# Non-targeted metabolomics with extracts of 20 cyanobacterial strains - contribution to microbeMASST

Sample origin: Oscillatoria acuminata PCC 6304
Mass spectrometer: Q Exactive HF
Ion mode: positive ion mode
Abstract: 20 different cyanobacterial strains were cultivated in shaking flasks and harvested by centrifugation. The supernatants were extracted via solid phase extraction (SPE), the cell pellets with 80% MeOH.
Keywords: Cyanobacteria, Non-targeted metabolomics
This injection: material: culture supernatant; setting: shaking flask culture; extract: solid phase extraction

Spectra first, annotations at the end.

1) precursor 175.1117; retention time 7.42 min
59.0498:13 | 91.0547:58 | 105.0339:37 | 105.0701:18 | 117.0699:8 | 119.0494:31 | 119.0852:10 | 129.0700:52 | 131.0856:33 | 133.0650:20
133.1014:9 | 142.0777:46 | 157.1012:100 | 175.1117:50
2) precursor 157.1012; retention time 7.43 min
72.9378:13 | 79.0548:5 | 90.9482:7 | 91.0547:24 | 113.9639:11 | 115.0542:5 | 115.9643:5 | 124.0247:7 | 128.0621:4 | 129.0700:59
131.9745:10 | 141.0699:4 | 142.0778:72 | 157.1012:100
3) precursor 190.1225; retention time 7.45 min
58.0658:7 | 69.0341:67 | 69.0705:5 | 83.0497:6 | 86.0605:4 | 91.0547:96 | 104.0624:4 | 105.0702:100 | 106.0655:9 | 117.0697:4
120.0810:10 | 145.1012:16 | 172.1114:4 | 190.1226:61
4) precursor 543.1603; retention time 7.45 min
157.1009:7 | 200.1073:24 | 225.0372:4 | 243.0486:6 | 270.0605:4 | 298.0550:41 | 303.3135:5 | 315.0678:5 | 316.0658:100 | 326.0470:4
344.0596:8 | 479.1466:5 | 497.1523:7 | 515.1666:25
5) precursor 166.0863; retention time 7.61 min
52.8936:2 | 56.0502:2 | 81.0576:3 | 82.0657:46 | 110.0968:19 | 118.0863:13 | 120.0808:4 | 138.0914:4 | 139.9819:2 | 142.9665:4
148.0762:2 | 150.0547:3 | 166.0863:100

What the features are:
1 (175.1117): Ion formula C12H15O+; adduct and structure open.
2 (157.1012): Ion formula C12H13+; adduct and structure open.
3 (190.1225): Ion formula C12H16NO+; adduct and structure open.
4 (543.1603): No annotation.
5 (166.0863): Ion formula C9H12NO2+; adduct and structure open.
